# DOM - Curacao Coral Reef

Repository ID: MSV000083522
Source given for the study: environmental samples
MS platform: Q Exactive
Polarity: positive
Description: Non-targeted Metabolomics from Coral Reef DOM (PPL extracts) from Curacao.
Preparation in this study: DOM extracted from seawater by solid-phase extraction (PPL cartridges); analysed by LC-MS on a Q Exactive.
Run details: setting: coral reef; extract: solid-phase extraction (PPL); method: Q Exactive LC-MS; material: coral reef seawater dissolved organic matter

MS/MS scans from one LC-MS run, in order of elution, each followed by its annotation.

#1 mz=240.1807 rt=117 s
195.123 (999, C8H19O5+ (loss of C2H7N)), 89.060 (544, C4H9O2+ (loss of C6H17NO3)), 133.086 (322), 177.112 (78, C8H17O4+ (loss of C2H9NO)), 151.097 (65, C6H15O4+ (loss of C4H11NO)), 222.149 (64), 107.070 (55, C4H11O3+ (loss of C6H15NO2)), 180.138 (50), 222.076 (34), 173.081 (31), 222.113 (27), 87.045 (27), 99.044 (26)
Result: Likely formula C10H22O5 ([M+NH4]+, ion C10H26NO5+).
Ranked candidates for C10H22O5 [M+NH4]+: 3,6,9,12-Tetraoxatetradecan-1-ol, CCOCCOCCOCCOCCO: 0.43; other: 0.57

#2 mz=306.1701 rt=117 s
306.170 (999, C17H24NO4+ (precursor)), 274.145 (127, C16H20NO3+ (loss of CH4O)), 96.081 (93, C6H10N+), 130.087 (24, C6H12NO2+ (loss of C11H12O2)), 216.139 (23, C14H18NO+ (loss of C3H6O3)), 256.134 (19, C16H18NO2+ (loss of CH6O2)), 288.125 (16), 138.974 (16), 87.044 (15, C4H7O2+), 289.119 (15), 228.139 (14, C15H18NO+ (loss of C2H6O3)), 262.143 (12, C15H20NO3+ (loss of C2H4O)), 288.163 (12), 98.060 (10, C5H8NO+)
Result: Composition C17H24NO4+; not identified further.
Ranked candidates for C17H23NO4 [M+H]+: COC1CC=C2CCN3CCCC4(O)COC(=O)C=C4C23C1: 0.19; COC1CC=C2CCN3CCCC4(CO)OC(=O)C=C4C23C1: 0.06; other: 0.75

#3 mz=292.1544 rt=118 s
292.155 (999, C16H22NO4+ (precursor)), 274.144 (178, C16H20NO3+ (loss of H2O)), 96.081 (47, C6H10N+ (loss of C10H12O4)), 256.134 (19, C16H18NO2+ (loss of 2 H2O)), 228.138 (15, C15H18NO+ (loss of CH2O2 + H2O)), 246.149 (11, C15H20NO2+ (loss of CH2O2)), 228.102 (11, C14H14NO2+ (loss of C2H8O2)), 275.140 (9), 83.073 (9), 232.134 (9, C14H18NO2+ (loss of C2H4O2)), 257.101 (8), 84.081 (7), 230.152 (7), 95.049 (6)
Result: Likely formula C16H21NO4 ([M+H]+, ion C16H22NO4+).
Ranked candidates for C16H21NO4 [M+H]+: O=C1CC2CC3C(=O)C4(O)N5CCCC13C4(C2)C(O)CC5: 0.18; O=C1C=C2C(O)(CCCN3CCC4=CCC(O)CC423)CO1: 0.12; other: 0.70

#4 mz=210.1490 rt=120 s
210.149 (999, C12H20NO2+ (precursor)), 85.029 (226, C4H5O2+ (loss of C8H15N)), 101.060 (125, C5H9O2+ (loss of C7H11N)), 99.044 (87, C5H7O2+ (loss of C7H13N)), 87.044 (61, C4H7O2+ (loss of C8H13N)), 192.101 (48), 129.054 (33), 143.070 (26), 192.137 (25, C12H18NO+ (loss of H2O)), 97.028 (24, C5H5O2+ (loss of C7H15N)), 111.044 (22, C6H7O2+ (loss of C6H13N)), 83.049 (19, C5H7O+ (loss of C7H13NO)), 150.128 (17, C10H16N+ (loss of C2H4O2)), 161.081 (14)
Result: Composition C12H20NO2+; not identified further.

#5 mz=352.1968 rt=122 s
174.112 (999, C8H16NO3+ (loss of C7H14O5)), 160.097 (641, C7H14NO3+ (loss of C8H16O5)), 112.076 (285, C6H10NO+), 88.076 (274, C4H10NO+), 320.171 (255, C14H26NO7+ (loss of CH4O)), 132.102 (192, C6H14NO2+), 335.123 (187), 192.123 (182, C8H18NO4+ (loss of C7H12O4)), 114.091 (147, C6H12NO+), 142.086 (128, C7H12NO2+), 82.065 (125, C5H8N+), 98.060 (117, C5H8NO+), 334.134 (116), 102.055 (110, C4H8NO2+)
Result: Likely formula C15H29NO8 ([M+H]+, ion C15H30NO8+). Class: Organooxygen compounds.

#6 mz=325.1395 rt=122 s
325.140 (999, C15H21N2O6+ (precursor)), 307.129 (388, C15H19N2O5+ (loss of H2O)), 289.119 (211, C15H17N2O4+ (loss of 2 H2O)), 279.134 (135, C14H19N2O4+ (loss of CH2O2)), 307.092 (124), 308.112 (114, C15H18NO6+ (loss of NH3)), 140.071 (97, C7H10NO2+ (loss of C8H11NO4)), 237.087 (85, C11H13N2O4+ (loss of C4H8O2)), 307.168 (82), 168.066 (79, C8H10NO3+ (loss of C7H11NO3)), 262.107 (79, C14H16NO4+ (loss of CH5NO2)), 261.123 (72, C14H17N2O3+ (loss of CH2O2 + H2O)), 280.119 (68, C14H18NO5+ (loss of CH3NO)), 189.091 (55, C12H13O2+ (loss of C3H8N2O4))
Result: Likely formula C15H20N2O6 ([M+H]+, ion C15H21N2O6+).

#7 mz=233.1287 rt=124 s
233.129 (999, C13H17N2O2+ (precursor)), 187.123 (108, C12H15N2+ (loss of CH2O2)), 189.138 (39, C12H17N2+ (loss of CO2)), 215.118 (30, C13H15N2O+ (loss of H2O)), 216.138 (18), 215.045 (17), 188.144 (15), 205.134 (14, C12H17N2O+ (loss of CO)), 215.090 (13), 86.097 (10, C5H12N+ (loss of C8H5NO2)), 172.100 (8), 188.107 (7, C12H14NO+ (loss of CH3NO)), 202.123 (6), 216.030 (5)
Result: Likely formula C13H16N2O2 ([M+H]+, ion C13H17N2O2+).

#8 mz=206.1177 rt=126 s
206.117 (999, C12H16NO2+ (precursor)), 160.112 (27, C11H14N+ (loss of CH2O2)), 162.091 (23, C10H12NO+ (loss of C2H4O)), 178.122 (22, C11H16NO+ (loss of CO)), 136.021 (19), 188.105 (18), 145.089 (15, C10H11N+•), 188.142 (14), 171.065 (9), 188.071 (8), 160.075 (8, C10H10NO+ (loss of C2H6O)), 111.044 (8, C6H7O2+ (loss of C6H9N)), 132.080 (7, C9H10N+ (loss of C3H6O2)), 162.128 (7, C11H16N+ (loss of CO2))
Result: Composition C12H16NO2+; not identified further.
